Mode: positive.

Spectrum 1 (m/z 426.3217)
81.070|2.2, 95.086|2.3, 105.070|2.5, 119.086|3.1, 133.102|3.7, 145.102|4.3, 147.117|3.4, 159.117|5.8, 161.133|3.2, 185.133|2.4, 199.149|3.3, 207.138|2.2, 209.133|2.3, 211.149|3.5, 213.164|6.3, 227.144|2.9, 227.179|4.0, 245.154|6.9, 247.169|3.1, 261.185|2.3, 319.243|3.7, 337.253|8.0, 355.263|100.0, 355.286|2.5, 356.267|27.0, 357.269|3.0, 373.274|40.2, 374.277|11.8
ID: [M+NH4]+ of cholic acid (C24H40O5); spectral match. CC(CCC(=O)O)C1CCC2C3C(O)CC4CC(O)CCC4(C)C3CC(O)C12C. Compound class: Lipids and lipid-like molecules > Steroids and steroid derivatives. It comes off at 255 s.
Fragment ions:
- 81.070: C6H9+
- 95.086: C7H11+
- 105.070: C8H9+
- 119.086: C9H11+
- 133.102: C10H13+
- 145.102: C11H13+
- 147.117: C11H15+
- 159.117: C12H15+
- 161.133: C12H17+
- 185.133: C14H17+
- 199.149: C15H19+
- 209.133: C16H17+
- 213.164: C16H21+
- 227.144: C16H19O+
- 227.179: C17H23+
- 337.253: C24H33O+ (H11NO4 lost)
- 355.263: C24H35O2+ (H9NO3 lost)
- 373.274: C24H37O3+ (2 H2O + NH3 lost)

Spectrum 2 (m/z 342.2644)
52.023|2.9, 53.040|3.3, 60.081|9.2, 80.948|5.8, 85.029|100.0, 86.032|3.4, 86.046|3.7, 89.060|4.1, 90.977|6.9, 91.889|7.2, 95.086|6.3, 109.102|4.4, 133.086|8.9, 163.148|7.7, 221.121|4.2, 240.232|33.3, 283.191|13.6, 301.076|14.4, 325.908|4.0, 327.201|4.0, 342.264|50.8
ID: [M+H]+ of CAR 12:1, C19H35NO4 (rule-based lipid annotation). It comes off at 252 s.
Fragment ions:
- 60.081: C3H10N+
- 85.029: C4H5O2+
- 95.086: C7H11+
- 109.102: C8H13+
- 163.148: C12H19+
- 240.232: C15H30NO+
- 283.191: C16H27O4+ (C3H9N lost)
- 342.264: C19H36NO4+ precursor

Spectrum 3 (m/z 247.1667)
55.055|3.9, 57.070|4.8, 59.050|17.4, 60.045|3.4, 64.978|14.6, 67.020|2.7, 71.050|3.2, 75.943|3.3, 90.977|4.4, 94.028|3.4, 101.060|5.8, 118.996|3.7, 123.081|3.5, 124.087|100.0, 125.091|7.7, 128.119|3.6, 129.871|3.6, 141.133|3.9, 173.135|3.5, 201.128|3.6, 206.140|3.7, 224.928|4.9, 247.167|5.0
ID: The ion is C12H19N6+. It comes off at 244 s.
Fragment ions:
- 57.070: C4H9+
- 124.087: C6H10N3+
- 247.167: C12H19N6+ precursor

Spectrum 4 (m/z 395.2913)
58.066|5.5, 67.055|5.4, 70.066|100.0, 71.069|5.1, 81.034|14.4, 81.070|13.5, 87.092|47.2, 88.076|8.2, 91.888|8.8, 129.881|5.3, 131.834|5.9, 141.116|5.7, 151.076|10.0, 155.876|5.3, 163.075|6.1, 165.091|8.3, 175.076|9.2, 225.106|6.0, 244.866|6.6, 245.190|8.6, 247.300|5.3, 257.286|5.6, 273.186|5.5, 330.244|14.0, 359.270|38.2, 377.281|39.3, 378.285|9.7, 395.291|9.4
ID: Likely formula C22H38N2O4 ([M+H]+, ion C22H39N2O4+). It comes off at 229 s.
Fragment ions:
- 58.066: C3H8N+
- 67.055: C5H7+
- 70.066: C4H8N+
- 81.034: C5H5O+
- 81.070: C6H9+
- 87.092: C4H11N2+
- 88.076: C4H10NO+
- 151.076: C9H11O2+
- 163.075: C10H11O2+
- 165.091: C10H13O2+
- 175.076: C11H11O2+
- 245.190: C17H25O+
- 330.244: C21H32NO2+ (CH7NO2 lost)
- 359.270: C22H35N2O2+ (2 H2O lost)
- 377.281: C22H37N2O3+ (H2O lost)
- 395.291: C22H39N2O4+ precursor

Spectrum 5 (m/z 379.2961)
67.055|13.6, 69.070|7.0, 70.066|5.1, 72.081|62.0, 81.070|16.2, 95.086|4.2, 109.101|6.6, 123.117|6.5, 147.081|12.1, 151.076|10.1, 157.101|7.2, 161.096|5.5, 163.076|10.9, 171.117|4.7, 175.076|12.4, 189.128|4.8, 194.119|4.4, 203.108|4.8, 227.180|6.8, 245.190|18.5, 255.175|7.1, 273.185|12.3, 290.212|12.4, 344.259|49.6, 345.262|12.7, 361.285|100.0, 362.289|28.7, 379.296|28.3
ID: Likely formula C22H38N2O3 ([M+H]+, ion C22H39N2O3+). It comes off at 232 s.
Fragment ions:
- 67.055: C5H7+
- 69.070: C5H9+
- 70.066: C4H8N+
- 72.081: C4H10N+
- 81.070: C6H9+
- 95.086: C7H11+
- 109.101: C8H13+
- 123.117: C9H15+
- 147.081: C10H11O+
- 151.076: C9H11O2+
- 157.101: C12H13+
- 161.096: C11H13O+
- 163.076: C10H11O2+
- 171.117: C13H15+
- 175.076: C11H11O2+
- 189.128: C13H17O+
- 194.119: C11H16NO2+
- 203.108: C13H15O2+
- 245.190: C17H25O+
- 290.212: C18H28NO2+ (C4H11NO lost)
- 344.259: C22H34NO2+ (H2O + NH3 lost)
- 361.285: C22H37N2O2+ (H2O lost)
- 379.296: C22H39N2O3+ precursor

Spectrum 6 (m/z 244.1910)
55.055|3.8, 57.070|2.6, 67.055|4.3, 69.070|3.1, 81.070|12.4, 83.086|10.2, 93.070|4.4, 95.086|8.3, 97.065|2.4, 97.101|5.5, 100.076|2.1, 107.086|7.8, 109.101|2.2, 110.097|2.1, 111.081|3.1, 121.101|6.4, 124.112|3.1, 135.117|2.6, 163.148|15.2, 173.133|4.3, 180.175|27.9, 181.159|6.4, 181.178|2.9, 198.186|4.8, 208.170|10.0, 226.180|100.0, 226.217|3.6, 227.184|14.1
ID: Likely formula C13H25NO3 ([M+H]+, ion C13H26NO3+). Likely class: Fatty Acyls. It comes off at 227 s.
Chance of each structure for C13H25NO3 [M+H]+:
- 21% 13-amino-13-oxotridecanoic acid, NC(=O)CCCCCCCCCCCC(=O)O (in silico)
- 79% none of these
Fragment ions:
- 67.055: C5H7+
- 81.070: C6H9+
- 83.086: C6H11+
- 93.070: C7H9+
- 95.086: C7H11+
- 97.101: C7H13+
- 107.086: C8H11+
- 121.101: C9H13+
- 163.148: C12H19+ (CH7NO3 lost)
- 173.133: C13H17+ (H9NO3 lost)
- 180.175: C12H22N+ (CH2O2 + H2O lost)
- 181.159: C12H21O+ (CH5NO2 lost)
- 198.186: C12H24NO+ (CH2O2 lost)
- 208.170: C13H22NO+ (2 H2O lost)
- 226.180: C13H24NO2+ (H2O lost)

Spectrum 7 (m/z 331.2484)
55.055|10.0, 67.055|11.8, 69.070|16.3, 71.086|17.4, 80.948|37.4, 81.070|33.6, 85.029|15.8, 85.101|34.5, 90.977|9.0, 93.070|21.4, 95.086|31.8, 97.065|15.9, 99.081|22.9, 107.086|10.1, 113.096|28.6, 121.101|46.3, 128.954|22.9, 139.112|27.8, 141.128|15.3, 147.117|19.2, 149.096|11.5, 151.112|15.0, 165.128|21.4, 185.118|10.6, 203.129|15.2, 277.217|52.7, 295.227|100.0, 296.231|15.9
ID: Likely formula C18H34O5 ([M+H]+, ion C18H35O5+). It comes off at 244 s.
Fragment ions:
- 55.055: C4H7+
- 67.055: C5H7+
- 69.070: C5H9+
- 71.086: C5H11+
- 81.070: C6H9+
- 85.029: C4H5O2+
- 85.101: C6H13+
- 93.070: C7H9+
- 95.086: C7H11+
- 97.065: C6H9O+
- 99.081: C6H11O+
- 107.086: C8H11+
- 113.096: C7H13O+
- 121.101: C9H13+
- 139.112: C9H15O+
- 141.128: C9H17O+
- 147.117: C11H15+
- 149.096: C10H13O+
- 151.112: C10H15O+
- 165.128: C11H17O+
- 185.118: C10H17O3+
- 203.129: C10H19O4+
- 277.217: C18H29O2+ (3 H2O lost)
- 295.227: C18H31O3+ (2 H2O lost)

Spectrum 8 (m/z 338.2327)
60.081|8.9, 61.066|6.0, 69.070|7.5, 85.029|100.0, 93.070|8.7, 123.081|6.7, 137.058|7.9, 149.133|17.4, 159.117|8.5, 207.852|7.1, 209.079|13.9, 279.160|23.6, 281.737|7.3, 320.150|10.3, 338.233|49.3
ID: acylcarnitine; CAR 12:3; C19H31NO4; [M+H]+. It comes off at 222 s.
Fragment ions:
- 60.081: C3H10N+
- 69.070: C5H9+
- 85.029: C4H5O2+
- 93.070: C7H9+
- 123.081: C8H11O+
- 149.133: C11H17+
- 159.117: C12H15+
- 279.160: C16H23O4+ (C3H9N lost)
- 338.233: C19H32NO4+ precursor

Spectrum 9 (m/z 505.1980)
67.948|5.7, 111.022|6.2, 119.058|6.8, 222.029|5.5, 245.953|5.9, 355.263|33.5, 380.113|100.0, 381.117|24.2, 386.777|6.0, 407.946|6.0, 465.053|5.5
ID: Not annotated. It comes off at 232 s.

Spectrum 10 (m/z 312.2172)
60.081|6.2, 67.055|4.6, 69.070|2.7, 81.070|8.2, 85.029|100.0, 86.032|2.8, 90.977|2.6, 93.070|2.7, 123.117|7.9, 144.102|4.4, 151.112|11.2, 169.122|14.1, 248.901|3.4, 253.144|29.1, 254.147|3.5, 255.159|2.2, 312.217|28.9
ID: Lipid: CAR 10:2 (C17H29NO4, [M+H]+). It comes off at 226 s.
Fragment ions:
- 60.081: C3H10N+
- 67.055: C5H7+
- 81.070: C6H9+
- 85.029: C4H5O2+
- 123.117: C9H15+
- 144.102: C7H14NO2+
- 151.112: C10H15O+
- 169.122: C10H17O2+
- 253.144: C14H21O4+ (C3H9N lost)
- 312.217: C17H30NO4+ precursor

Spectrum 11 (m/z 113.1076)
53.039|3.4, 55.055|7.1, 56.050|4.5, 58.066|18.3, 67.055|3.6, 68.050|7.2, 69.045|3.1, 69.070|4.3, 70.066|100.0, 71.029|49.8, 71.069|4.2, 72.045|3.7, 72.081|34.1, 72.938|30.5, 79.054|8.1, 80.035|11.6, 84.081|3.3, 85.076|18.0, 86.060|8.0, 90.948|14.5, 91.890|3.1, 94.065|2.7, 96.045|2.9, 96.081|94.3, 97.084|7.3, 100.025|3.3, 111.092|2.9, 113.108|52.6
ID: The ion is C6H13N2+. It comes off at 233 s.
Fragment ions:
- 55.055: C4H7+ (C2H6N2 lost)
- 56.050: C3H6N+ (C3H7N lost)
- 58.066: C3H8N+ (C3H5N lost)
- 68.050: C4H6N+ (C2H7N lost)
- 69.070: C5H9+ (CH4N2 lost)
- 70.066: C4H8N+ (C2H5N lost)
- 72.081: C4H10N+ (C2H3N lost)
- 85.076: C4H9N2+ (C2H4 lost)
- 96.081: C6H10N+ (NH3 lost)
- 113.108: C6H13N2+ precursor

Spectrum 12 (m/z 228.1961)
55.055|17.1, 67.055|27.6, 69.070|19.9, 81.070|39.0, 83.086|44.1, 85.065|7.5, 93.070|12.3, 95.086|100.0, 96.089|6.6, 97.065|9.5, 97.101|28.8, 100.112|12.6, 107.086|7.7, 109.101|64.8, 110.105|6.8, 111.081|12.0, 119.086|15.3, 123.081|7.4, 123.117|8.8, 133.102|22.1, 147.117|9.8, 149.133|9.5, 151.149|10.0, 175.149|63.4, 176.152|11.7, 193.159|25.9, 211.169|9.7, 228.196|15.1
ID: The ion is C13H26NO2+. Likely class: Fatty Acyls. It comes off at 250 s.
Fragment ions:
- 55.055: C4H7+
- 67.055: C5H7+
- 69.070: C5H9+
- 81.070: C6H9+
- 83.086: C6H11+
- 85.065: C5H9O+
- 93.070: C7H9+
- 95.086: C7H11+
- 97.065: C6H9O+
- 97.101: C7H13+
- 100.112: C6H14N+
- 107.086: C8H11+
- 109.101: C8H13+
- 111.081: C7H11O+
- 119.086: C9H11+
- 123.081: C8H11O+
- 123.117: C9H15+
- 133.102: C10H13+ (C3H13NO2 lost)
- 147.117: C11H15+ (C2H11NO2 lost)
- 149.133: C11H17+ (C2H9NO2 lost)
- 151.149: C11H19+ (C2H7NO2 lost)
- 175.149: C13H19+ (2 H2O + NH3 lost)
- 193.159: C13H21O+ (H2O + NH3 lost)
- 211.169: C13H23O2+ (NH3 lost)
- 228.196: C13H26NO2+ precursor

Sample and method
Sample origin: Homo sapiens
Instrument: Q Exactive
Preparation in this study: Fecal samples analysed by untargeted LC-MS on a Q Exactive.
Clinical group: inflammatory bowel disease
Material: feces
Study: IBD Stool Samples Metabolomics
Tags: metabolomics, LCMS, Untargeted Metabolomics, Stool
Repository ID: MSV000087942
